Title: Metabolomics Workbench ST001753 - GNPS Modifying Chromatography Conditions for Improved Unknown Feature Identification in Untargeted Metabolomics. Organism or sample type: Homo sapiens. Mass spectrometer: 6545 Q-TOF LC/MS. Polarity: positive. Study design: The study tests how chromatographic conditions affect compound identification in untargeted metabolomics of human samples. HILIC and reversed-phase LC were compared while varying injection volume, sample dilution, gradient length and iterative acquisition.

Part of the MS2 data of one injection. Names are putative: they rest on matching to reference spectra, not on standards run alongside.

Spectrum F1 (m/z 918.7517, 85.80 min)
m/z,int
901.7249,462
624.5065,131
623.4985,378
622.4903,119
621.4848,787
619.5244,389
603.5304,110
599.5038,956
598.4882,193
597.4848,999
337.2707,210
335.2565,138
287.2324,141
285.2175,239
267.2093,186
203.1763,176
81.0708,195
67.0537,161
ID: Peaks explained: 901.7249 C59H97O6+, 621.4848 C41H65O4+, 599.5038 C39H67O4+, 597.4848 C39H65O4+, 267.2093 C20H27+, 67.0537 C5H7+. Lipid: TG 56:9 (C59H96O6, [M+NH4]+).

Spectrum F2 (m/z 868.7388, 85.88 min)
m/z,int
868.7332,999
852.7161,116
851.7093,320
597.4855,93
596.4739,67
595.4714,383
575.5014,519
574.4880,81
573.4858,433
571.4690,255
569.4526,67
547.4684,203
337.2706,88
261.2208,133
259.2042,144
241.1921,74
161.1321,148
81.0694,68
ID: Assigned ions: 851.7093 C55H95O6+, 595.4714 C39H63O4+, 575.5014 C37H67O4+, 573.4858 C37H65O4+. triacylglycerol; TG 52:6; C55H94O6; [M+NH4]+.

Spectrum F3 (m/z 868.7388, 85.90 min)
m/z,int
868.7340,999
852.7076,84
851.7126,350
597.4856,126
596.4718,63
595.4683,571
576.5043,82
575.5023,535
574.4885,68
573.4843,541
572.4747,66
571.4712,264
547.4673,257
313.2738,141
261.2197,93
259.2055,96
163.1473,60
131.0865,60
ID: [M+NH4]+ of TG 52:6, C55H94O6 (rule-based lipid annotation).

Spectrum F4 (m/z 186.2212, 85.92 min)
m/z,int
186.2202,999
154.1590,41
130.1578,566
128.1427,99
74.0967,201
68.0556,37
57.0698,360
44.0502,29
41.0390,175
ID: Peaks explained: 130.1578 C8H20N+, 74.0967 C4H12N+, 57.0698 C4H9+. Composition C12H28N+; not identified further. (p = 1.00)

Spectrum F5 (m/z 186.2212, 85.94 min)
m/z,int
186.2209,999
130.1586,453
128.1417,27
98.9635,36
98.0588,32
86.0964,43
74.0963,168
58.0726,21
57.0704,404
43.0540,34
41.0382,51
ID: Main product ions: 130.1586 C8H20N+, 86.0964 C5H12N+, 74.0963 C4H12N+, 57.0704 C4H9+, 43.0540 C3H7+, 41.0382 C3H5+. Composition C12H28N+; not identified further. (p = 1.00)

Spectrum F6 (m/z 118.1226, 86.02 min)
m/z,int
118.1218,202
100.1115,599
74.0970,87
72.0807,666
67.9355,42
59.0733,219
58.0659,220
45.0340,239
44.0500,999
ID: The precursor loses H2O (water) to 100.1115, C4H11N (diethylamine) to 45.0340. N,N-Diethylethanolamine, C6H15NO, [M+H]+, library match (level 2). SMILES C(CO)N(CC)CC

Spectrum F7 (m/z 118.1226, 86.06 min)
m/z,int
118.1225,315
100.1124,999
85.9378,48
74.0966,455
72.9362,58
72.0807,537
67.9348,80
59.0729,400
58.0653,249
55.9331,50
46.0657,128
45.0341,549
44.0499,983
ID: The precursor loses H2O (water) to 100.1124, C4H11N (diethylamine) to 45.0341. Putatively N,N-Diethylethanolamine (C6H15NO, [M+H]+): CCN(CC)CCO

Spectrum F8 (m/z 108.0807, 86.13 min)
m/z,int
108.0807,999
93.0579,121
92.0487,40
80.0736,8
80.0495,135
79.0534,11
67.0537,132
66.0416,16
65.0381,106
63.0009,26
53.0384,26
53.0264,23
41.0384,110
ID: Assigned ions: 92.0487 C6H6N+, 80.0495 C5H6N+, 67.0537 C5H7+, 65.0381 C5H5+, 53.0384 C4H5+, 41.0384 C3H5+. Composition C7H10N+; not identified further. (p = 1.00)

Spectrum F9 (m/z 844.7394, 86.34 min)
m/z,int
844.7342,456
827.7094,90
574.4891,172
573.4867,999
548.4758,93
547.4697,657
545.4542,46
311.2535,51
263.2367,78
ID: Peaks explained: 827.7094 C53H95O6+, 573.4867 C37H65O4+, 547.4697 C35H63O4+, 545.4542 C35H61O4+, 263.2367 C18H31O+. Level 3: TG 50:4 | C53H94O6 | [M+NH4]+.

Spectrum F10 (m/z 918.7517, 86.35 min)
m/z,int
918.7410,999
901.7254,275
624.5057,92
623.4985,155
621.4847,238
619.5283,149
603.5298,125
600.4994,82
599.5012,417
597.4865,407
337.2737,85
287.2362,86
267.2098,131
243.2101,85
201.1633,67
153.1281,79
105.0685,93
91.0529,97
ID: Main product ions: 901.7254 C59H97O6+, 621.4847 C41H65O4+, 599.5012 C39H67O4+, 597.4865 C39H65O4+. Level 3: TG 56:9 | C59H96O6 | [M+NH4]+.

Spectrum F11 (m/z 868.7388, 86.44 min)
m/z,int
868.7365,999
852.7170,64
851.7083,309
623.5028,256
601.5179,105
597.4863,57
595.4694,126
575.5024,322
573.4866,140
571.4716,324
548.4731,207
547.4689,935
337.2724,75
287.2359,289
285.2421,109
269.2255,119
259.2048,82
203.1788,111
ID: Fragments: 575.5024 C37H67O4+, 571.4716 C37H63O4+, 547.4689 C35H63O4+. [M+NH4]+ of TG 52:6, C55H94O6 (rule-based lipid annotation). Only the total of carbons and double bonds is known.

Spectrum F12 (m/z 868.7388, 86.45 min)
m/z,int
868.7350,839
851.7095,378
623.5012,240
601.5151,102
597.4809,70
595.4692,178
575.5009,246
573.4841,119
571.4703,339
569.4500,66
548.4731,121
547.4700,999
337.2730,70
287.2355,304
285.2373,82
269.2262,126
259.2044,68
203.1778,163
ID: Assigned ions: 851.7095 C55H95O6+, 623.5012 C41H67O4+, 575.5009 C37H67O4+, 571.4703 C37H63O4+, 547.4700 C35H63O4+, 287.2355 C20H31O+. Lipid: TG 52:6 (C55H94O6, [M+NH4]+).

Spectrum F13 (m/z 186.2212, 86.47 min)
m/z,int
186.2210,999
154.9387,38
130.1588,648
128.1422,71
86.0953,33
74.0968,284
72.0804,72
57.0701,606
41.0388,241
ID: Peaks explained: 130.1588 C8H20N+, 74.0968 C4H12N+, 57.0701 C4H9+. Composition C12H28N+; not identified further. (p = 1.00)

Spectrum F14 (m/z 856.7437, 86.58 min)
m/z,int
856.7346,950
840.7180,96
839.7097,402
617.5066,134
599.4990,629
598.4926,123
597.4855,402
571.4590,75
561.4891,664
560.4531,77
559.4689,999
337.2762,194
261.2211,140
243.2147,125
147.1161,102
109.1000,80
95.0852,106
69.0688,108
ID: Main product ions: 839.7097 C54H95O6+, 597.4855 C39H65O4+, 561.4891 C36H65O4+, 559.4689 C36H63O4+, 261.2211 C18H29O+, 69.0688 C5H9+. triacylglycerol; TG 51:5; C54H94O6; [M+NH4]+.

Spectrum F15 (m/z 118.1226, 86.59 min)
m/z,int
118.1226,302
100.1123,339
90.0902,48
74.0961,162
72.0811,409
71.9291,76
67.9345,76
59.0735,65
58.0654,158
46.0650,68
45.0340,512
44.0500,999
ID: Fragments: 45.0340 C2H5O+, 44.0500 C2H6N+. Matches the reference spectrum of N,N-Diethylethanolamine. Formula C6H15NO, ion [M+H]+, structure CCN(CC)CCO.

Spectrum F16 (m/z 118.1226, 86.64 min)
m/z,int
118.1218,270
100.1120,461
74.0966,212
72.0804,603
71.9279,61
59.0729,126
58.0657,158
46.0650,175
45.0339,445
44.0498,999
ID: Main product ions: 72.0804 C4H10N+, 44.0498 C2H6N+. [M+H]+ of N,N-Diethylethanolamine (C6H15NO); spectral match. CCN(CC)CCO

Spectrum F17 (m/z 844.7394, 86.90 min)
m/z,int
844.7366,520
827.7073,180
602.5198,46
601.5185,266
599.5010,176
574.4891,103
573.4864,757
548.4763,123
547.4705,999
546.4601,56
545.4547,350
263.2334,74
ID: Fragments: 827.7073 C53H95O6+, 601.5185 C39H69O4+, 599.5010 C39H67O4+, 573.4864 C37H65O4+, 547.4705 C35H63O4+, 545.4547 C35H61O4+. [M+NH4]+ of TG 50:4, C53H94O6 (rule-based lipid annotation). Only the total of carbons and double bonds is known.

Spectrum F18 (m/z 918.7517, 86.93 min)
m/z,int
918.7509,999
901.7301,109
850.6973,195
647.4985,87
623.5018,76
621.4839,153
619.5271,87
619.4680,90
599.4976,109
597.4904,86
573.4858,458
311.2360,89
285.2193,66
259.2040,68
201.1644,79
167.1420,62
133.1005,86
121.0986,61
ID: Peaks explained: 901.7301 C59H97O6+, 621.4839 C41H65O4+, 619.4680 C41H63O4+, 573.4858 C37H65O4+. Lipid: TG 56:9 (C59H96O6, [M+NH4]+). Sum composition; the individual chains are not resolved.

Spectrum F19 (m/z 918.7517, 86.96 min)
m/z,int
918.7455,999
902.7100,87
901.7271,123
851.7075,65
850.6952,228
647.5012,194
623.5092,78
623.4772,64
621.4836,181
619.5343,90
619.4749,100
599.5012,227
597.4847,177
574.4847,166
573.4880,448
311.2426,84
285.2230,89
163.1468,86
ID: Fragment formulas: 647.5012 C43H67O4+, 599.5012 C39H67O4+, 573.4880 C37H65O4+. Level 3: TG 56:9 | C59H96O6 | [M+NH4]+.

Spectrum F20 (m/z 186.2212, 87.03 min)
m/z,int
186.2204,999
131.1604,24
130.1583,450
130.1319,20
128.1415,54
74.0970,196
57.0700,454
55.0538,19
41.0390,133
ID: Assigned ions: 130.1583 C8H20N+, 57.0700 C4H9+. Composition C12H28N+; not identified further. (p = 1.00)

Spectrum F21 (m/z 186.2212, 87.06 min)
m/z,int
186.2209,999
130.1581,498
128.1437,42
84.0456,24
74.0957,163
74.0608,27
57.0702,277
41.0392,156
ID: Fragments: 130.1581 C8H20N+, 74.0957 C4H12N+, 57.0702 C4H9+. Composition C12H28N+; not identified further. Likely class: Organonitrogen compounds. (p = 1.00)

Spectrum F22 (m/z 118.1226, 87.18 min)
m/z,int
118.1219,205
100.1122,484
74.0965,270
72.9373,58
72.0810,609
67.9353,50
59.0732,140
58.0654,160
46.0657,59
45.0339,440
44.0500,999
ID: Fragments: 72.0810 C4H10N+, 44.0500 C2H6N+. [M+H]+, C6H15NO, CCN(CC)CCO, N,N-Diethylethanolamine [level 2]

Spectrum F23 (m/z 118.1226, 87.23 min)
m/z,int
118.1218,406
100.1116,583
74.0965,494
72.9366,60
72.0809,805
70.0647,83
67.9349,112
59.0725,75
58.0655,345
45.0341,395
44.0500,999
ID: Peaks explained: 72.0809 C4H10N+, 44.0500 C2H6N+. N,N-Diethylethanolamine, C6H15NO, [M+H]+, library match (level 2). SMILES CCN(CC)CCO

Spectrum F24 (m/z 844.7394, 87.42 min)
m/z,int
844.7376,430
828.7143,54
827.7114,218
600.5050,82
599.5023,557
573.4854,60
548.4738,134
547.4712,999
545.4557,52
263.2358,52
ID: Fragment formulas: 827.7114 C53H95O6+, 599.5023 C39H67O4+, 573.4854 C37H65O4+, 547.4712 C35H63O4+, 545.4557 C35H61O4+, 263.2358 C18H31O+. Lipid: TG 50:4 (C53H94O6, [M+NH4]+).

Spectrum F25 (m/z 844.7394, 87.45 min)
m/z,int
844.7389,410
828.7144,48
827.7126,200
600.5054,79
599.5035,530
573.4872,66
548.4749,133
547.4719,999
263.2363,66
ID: Main product ions: 827.7126 C53H95O6+, 599.5035 C39H67O4+, 547.4719 C35H63O4+. [M+NH4]+ of TG 50:4, C53H94O6 (rule-based lipid annotation).

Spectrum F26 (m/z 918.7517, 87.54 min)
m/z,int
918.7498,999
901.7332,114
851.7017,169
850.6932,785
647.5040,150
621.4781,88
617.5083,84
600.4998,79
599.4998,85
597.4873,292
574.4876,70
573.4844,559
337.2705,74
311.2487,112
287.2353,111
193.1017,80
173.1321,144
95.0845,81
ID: Fragment formulas: 850.6932 C54H92NO6+, 597.4873 C39H65O4+, 573.4844 C37H65O4+. Composition C59H100NO6+; not identified further. (p = 0.95)

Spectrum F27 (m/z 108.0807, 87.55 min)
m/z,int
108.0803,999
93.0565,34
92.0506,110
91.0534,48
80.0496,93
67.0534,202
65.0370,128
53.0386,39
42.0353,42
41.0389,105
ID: Main product ions: 80.0496 C5H6N+, 67.0534 C5H7+, 41.0389 C3H5+. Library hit: 2,6-Dimethylpyridine; C7H9N; [M+H]+; Cc1cccc(C)n1.

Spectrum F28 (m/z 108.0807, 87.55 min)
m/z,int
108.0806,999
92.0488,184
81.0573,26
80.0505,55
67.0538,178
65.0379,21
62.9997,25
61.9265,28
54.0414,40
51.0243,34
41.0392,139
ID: Losses: C2H3N (acetonitrile) to 67.0538. Tentative: 2,6-Dimethylpyridine (C7H9N, [M+H]+), Cc1cccc(C)n1, or a close isomer.

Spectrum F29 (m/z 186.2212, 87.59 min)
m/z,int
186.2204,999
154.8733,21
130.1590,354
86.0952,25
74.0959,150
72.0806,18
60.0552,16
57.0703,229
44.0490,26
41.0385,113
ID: Main product ions: 130.1590 C8H20N+, 74.0959 C4H12N+, 72.0806 C4H10N+, 57.0703 C4H9+, 44.0490 C2H6N+, 41.0385 C3H5+. Composition C12H28N+; not identified further. (p = 1.00)
